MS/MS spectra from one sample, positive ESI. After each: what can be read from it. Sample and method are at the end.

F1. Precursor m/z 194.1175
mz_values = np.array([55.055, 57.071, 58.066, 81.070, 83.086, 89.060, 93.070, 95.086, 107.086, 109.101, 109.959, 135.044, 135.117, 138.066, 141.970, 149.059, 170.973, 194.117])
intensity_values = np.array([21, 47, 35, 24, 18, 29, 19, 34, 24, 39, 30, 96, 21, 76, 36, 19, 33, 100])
ion = ["C4H7+", "C4H9+", "", "C6H9+", "C6H11+", "", "C7H9+", "C7H11+ loss of C4H5NO2", "C8H11+ loss of C3H5NO2", "C8H13+ loss of C3H3NO2", "", "C8H7O2+ loss of C3H9N", "C10H15+ loss of CHNO2", "", "", "C9H9O2+ loss of C2H7N", "", "precursor"]
Call: The ion is C11H16NO2+. Estimated probability 0.97. RT 7.3 min.

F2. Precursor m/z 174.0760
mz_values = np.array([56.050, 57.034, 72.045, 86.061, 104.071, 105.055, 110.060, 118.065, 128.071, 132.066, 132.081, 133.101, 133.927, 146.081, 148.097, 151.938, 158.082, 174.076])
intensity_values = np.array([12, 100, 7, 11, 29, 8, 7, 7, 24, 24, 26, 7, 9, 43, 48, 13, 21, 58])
ion = ["C3H6N+", "C3H5O+", "C3H6NO+", "C4H8NO+ loss of C3H4O3", "C4H10NO2+ loss of C3H2O2", "C4H9O3+ loss of C3H3NO", "C6H8NO+ loss of CH2O2 + H2O", "", "C6H10NO2+ loss of CH2O2", "C5H10NO3+ loss of C2H2O", "", "", "", "C6H12NO3+ loss of CO", "", "", "", "precursor"]
Call: The ion is C7H12NO4+. Estimated probability 0.98. RT 7.3 min.

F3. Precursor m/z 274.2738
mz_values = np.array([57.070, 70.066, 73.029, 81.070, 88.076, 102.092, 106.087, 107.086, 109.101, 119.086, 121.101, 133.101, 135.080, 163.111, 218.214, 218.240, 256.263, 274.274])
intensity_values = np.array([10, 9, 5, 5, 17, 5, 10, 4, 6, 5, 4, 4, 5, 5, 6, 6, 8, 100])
ion = ["C4H9+", "", "C3H5O2+", "C6H9+", "", "", "", "C8H11+", "C8H13+", "", "C9H13+", "", "", "", "", "", "", "precursor"]
Call: The ion is C16H36NO2+. Estimated probability 1.00. RT 7.3 min.

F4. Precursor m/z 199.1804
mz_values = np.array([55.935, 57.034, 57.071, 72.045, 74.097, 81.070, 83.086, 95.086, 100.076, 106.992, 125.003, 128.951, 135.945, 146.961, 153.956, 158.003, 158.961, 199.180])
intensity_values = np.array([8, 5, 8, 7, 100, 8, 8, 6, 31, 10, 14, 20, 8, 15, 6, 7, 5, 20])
ion = ["", "C3H5O+", "C4H9+", "C3H6NO+", "C4H12N+", "C6H9+", "C6H11+", "C7H11+", "C5H10NO+ loss of C6H13N", "", "", "", "", "", "", "", "", "precursor"]
Call: Likely formula C11H22N2O ([M+H]+, ion C11H23N2O+). Likely class: Organic carbonic acids and derivatives. Estimated probability 0.95. RT 7.3 min.
Ranked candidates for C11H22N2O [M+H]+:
- 3-cyclohexyl-1,1-diethylurea, CCN(CC)C(=O)NC1CCCCC1 0.45
- other 0.55

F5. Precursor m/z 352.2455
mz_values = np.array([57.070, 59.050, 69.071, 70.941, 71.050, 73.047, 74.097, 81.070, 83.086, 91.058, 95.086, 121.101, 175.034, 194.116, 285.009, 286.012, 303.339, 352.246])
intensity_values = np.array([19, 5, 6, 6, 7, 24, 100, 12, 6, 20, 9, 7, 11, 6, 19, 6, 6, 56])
ion = ["C4H9+", "C3H7O+", "C5H9+", "", "C4H7O+", "", "C4H12N+", "C6H9+", "C6H11+", "", "C7H11+", "C9H13+", "", "C9H17NNaO2+", "", "", "", "precursor"]
Call: The ion is C18H35NNaO4+. Another ion of the same compound would help confirm this. Estimated probability 0.92. RT 7.3 min.

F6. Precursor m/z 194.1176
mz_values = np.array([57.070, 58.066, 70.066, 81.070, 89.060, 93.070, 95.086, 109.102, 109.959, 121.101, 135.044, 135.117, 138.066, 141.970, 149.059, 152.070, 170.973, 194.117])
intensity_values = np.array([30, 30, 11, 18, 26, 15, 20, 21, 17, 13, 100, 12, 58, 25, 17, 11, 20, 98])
ion = ["C4H9+", "C3H8N+", "C4H8N+", "C6H9+", "", "C7H9+", "C7H11+ loss of C4H5NO2", "C8H13+ loss of C3H3NO2", "", "C9H13+ loss of C2H3NO2", "C8H7O2+ loss of C3H9N", "C10H15+ loss of CHNO2", "", "", "C9H9O2+ loss of C2H7N", "C8H10NO2+ loss of C3H6", "", "precursor"]
Call: The ion is C11H16NO2+. Estimated probability 0.93. RT 7.4 min.

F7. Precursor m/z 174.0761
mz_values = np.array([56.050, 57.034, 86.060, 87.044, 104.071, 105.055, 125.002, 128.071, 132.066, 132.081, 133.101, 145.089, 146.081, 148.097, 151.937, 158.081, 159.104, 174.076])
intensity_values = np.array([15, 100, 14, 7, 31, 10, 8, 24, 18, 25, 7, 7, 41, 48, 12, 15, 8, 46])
ion = ["C3H6N+", "C3H5O+", "C4H8NO+ loss of C3H4O3", "C4H7O2+ loss of C3H5NO2", "C4H10NO2+ loss of C3H2O2", "C4H9O3+ loss of C3H3NO", "", "C6H10NO2+ loss of CH2O2", "C5H10NO3+ loss of C2H2O", "", "", "", "C6H12NO3+ loss of CO", "", "", "", "", "precursor"]
Call: The ion is C7H12NO4+. Estimated probability 0.98. RT 7.4 min.

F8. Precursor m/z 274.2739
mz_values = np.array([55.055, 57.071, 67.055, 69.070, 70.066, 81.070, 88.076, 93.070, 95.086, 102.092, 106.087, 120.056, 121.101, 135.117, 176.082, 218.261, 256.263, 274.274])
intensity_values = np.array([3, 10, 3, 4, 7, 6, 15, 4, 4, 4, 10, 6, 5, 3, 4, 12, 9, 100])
ion = ["C4H7+", "C4H9+", "C5H7+", "C5H9+", "", "C6H9+", "", "C7H9+", "C7H11+", "", "", "", "C9H13+", "C10H15+", "", "", "", "precursor"]
Call: The ion is C16H36NO2+. Estimated probability 1.00. RT 7.4 min.

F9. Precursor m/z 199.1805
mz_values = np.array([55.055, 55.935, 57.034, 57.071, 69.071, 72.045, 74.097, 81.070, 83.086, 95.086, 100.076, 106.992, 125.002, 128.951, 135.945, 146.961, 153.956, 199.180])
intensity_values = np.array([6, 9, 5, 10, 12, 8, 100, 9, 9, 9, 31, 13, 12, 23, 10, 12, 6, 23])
ion = ["C4H7+", "", "C3H5O+", "C4H9+", "C5H9+", "C3H6NO+", "C4H12N+", "C6H9+", "C6H11+", "C7H11+", "C5H10NO+ loss of C6H13N", "", "", "", "", "", "", "precursor"]
Call: Likely formula C11H22N2O ([M+H]+, ion C11H23N2O+). Likely class: Organic carbonic acids and derivatives. Estimated probability 0.94. RT 7.4 min.
Ranked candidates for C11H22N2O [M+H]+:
- 3-cyclohexyl-1,1-diethylurea, CCN(CC)C(=O)NC1CCCCC1 0.45
- other 0.55

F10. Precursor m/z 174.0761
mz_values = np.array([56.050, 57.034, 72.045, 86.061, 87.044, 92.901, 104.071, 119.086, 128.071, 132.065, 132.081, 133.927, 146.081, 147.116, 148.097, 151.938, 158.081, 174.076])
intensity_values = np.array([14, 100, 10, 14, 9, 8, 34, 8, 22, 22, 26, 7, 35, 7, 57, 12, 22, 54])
ion = ["C3H6N+", "C3H5O+", "C3H6NO+", "C4H8NO+ loss of C3H4O3", "C4H7O2+ loss of C3H5NO2", "", "C4H10NO2+ loss of C3H2O2", "", "C6H10NO2+ loss of CH2O2", "C5H10NO3+ loss of C2H2O", "", "", "C6H12NO3+ loss of CO", "", "", "", "", "precursor"]
Call: The ion is C7H12NO4+. Estimated probability 0.98. RT 7.5 min.

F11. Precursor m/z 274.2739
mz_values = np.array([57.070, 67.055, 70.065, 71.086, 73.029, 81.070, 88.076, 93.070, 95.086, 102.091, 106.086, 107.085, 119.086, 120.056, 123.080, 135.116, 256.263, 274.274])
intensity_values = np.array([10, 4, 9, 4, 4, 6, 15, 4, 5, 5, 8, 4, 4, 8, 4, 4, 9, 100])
ion = ["C4H9+", "C5H7+", "", "C5H11+", "C3H5O2+", "C6H9+", "", "C7H9+", "C7H11+", "", "", "C8H11+", "", "", "", "C10H15+", "", "precursor"]
Call: The ion is C16H36NO2+. Estimated probability 1.00. RT 7.5 min.

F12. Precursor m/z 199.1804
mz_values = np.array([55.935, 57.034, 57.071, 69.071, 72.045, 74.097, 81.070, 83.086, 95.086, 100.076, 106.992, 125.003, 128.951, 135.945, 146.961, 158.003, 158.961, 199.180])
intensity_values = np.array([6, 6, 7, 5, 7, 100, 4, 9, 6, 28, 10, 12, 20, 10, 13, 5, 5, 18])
ion = ["", "C3H5O+", "C4H9+", "C5H9+", "C3H6NO+", "C4H12N+", "C6H9+", "C6H11+", "C7H11+", "C5H10NO+ loss of C6H13N", "", "", "", "", "", "", "", "precursor"]
Call: Likely formula C11H22N2O ([M+H]+, ion C11H23N2O+). Estimated probability 0.95. RT 7.5 min.
Ranked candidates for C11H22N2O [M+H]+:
- 3-cyclohexyl-1,1-diethylurea, CCN(CC)C(=O)NC1CCCCC1 0.45
- other 0.55

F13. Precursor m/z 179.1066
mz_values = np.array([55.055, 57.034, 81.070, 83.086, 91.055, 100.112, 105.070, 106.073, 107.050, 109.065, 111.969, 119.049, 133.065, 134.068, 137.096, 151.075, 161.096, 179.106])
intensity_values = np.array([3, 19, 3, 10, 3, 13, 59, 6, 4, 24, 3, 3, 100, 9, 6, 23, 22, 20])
ion = ["", "C3H5O+", "", "C6H11+ loss of C5H4O2", "", "", "C8H9+ loss of C3H6O2", "", "", "C7H9O+ loss of C4H6O", "", "", "C9H9O+ loss of C2H6O", "", "C9H13O+ loss of C2H2O", "C9H11O2+ loss of C2H4", "C11H13O+ loss of H2O", "precursor"]
Call: Likely formula C11H14O2 ([M+H]+, ion C11H15O2+). Estimated probability 0.96. RT 7.5 min.

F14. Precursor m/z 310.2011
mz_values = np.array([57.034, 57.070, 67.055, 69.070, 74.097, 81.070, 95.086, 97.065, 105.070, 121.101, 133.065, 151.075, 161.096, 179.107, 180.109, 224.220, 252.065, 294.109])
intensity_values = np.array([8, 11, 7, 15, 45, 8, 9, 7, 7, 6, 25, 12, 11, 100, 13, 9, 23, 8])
ion = ["C3H5O+", "C4H9+", "C5H7+", "C5H9+", "", "C6H9+", "C7H11+", "C6H9O+", "C8H9+", "", "C9H9O+", "", "C11H13O+", "C11H15O2+", "", "", "", ""]
Call: The ion is C17H28NO4+. Estimated probability 0.99. RT 7.6 min.

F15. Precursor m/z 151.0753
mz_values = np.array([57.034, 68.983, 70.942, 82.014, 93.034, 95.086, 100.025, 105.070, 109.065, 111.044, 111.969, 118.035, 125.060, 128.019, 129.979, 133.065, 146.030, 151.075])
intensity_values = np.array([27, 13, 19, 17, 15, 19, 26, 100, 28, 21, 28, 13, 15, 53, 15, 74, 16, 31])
ion = ["C3H5O+ loss of C6H6O", "", "", "", "C6H5O+ loss of C3H6O", "C7H11+ loss of C2O2", "", "C8H9+ loss of CH2O2", "C7H9O+ loss of C2H2O", "C6H7O2+ loss of C3H4", "", "", "C7H9O2+ loss of C2H2", "", "", "C9H9O+ loss of H2O", "", "precursor"]
Call: The ion is C9H11O2+. Estimated probability 1.00. RT 7.6 min.

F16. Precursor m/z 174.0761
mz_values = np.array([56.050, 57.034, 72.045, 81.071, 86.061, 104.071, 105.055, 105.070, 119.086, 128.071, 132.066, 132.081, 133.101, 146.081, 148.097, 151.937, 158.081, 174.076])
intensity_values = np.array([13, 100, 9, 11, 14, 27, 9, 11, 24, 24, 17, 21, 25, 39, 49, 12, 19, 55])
ion = ["C3H6N+", "C3H5O+", "C3H6NO+", "C6H9+ loss of CH3NO4", "C4H8NO+ loss of C3H4O3", "C4H10NO2+ loss of C3H2O2", "C4H9O3+ loss of C3H3NO", "", "", "C6H10NO2+ loss of CH2O2", "C5H10NO3+ loss of C2H2O", "", "", "C6H12NO3+ loss of CO", "", "", "", "precursor"]
Call: The ion is C7H12NO4+. Estimated probability 0.98. RT 7.6 min.

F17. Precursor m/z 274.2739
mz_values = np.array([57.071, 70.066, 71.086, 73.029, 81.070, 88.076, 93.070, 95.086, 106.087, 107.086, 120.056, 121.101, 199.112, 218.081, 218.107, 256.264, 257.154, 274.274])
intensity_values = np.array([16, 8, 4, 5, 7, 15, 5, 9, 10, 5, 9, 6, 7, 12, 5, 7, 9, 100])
ion = ["C4H9+", "", "C5H11+", "C3H5O2+", "C6H9+", "", "C7H9+", "C7H11+", "", "C8H11+", "", "C9H13+", "", "", "", "C16H34NO+ loss of H2O", "", "precursor"]
Call: The ion is C16H36NO2+. Estimated probability 1.00. RT 7.6 min.

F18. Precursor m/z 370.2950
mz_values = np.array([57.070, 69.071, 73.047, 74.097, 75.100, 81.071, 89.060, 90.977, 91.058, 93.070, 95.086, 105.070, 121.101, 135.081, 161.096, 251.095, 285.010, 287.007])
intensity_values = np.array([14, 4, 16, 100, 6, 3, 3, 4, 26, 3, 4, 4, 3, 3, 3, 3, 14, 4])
ion = ["C4H9+", "", "", "", "", "", "", "", "", "", "C7H11+", "", "", "", "", "", "", ""]
Call: The ion is C21H40NO4+. Estimated probability 0.99. RT 7.6 min.

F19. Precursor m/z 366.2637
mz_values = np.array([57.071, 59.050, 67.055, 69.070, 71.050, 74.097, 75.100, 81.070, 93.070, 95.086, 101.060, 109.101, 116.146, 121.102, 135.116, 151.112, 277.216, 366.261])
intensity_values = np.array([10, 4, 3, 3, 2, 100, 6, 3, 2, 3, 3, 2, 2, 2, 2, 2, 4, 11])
ion = ["C4H9+", "", "", "", "", "C4H12N+", "", "", "", "", "", "", "", "", "", "", "", "precursor"]
Call: The ion is C21H36NO4+. Estimated probability 0.99. RT 7.6 min.

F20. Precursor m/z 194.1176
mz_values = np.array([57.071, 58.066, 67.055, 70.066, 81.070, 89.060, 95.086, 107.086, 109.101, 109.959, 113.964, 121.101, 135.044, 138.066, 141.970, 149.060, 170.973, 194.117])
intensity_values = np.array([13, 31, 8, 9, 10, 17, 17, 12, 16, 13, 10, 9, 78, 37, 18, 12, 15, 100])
ion = ["C4H9+", "C3H8N+", "C5H7+", "C4H8N+", "C6H9+", "", "C7H11+ loss of C4H5NO2", "C8H11+ loss of C3H5NO2", "C8H13+ loss of C3H3NO2", "", "", "C9H13+ loss of C2H3NO2", "C8H7O2+ loss of C3H9N", "", "", "C9H9O2+ loss of C2H7N", "", "precursor"]
Call: The ion is C11H16NO2+. Estimated probability 0.92. RT 7.6 min.

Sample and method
Source given for the study: environmental samples
MS platform: Q Exactive HF
Study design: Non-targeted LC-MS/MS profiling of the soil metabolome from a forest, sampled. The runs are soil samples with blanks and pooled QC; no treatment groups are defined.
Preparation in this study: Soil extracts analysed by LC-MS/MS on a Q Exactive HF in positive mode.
Method: positive mode LC-MS/MS, Q Exactive HF
Setting: forest
Material: forest soil
Title: Tuebingen Forest Soil Meta-Metabolome
Repository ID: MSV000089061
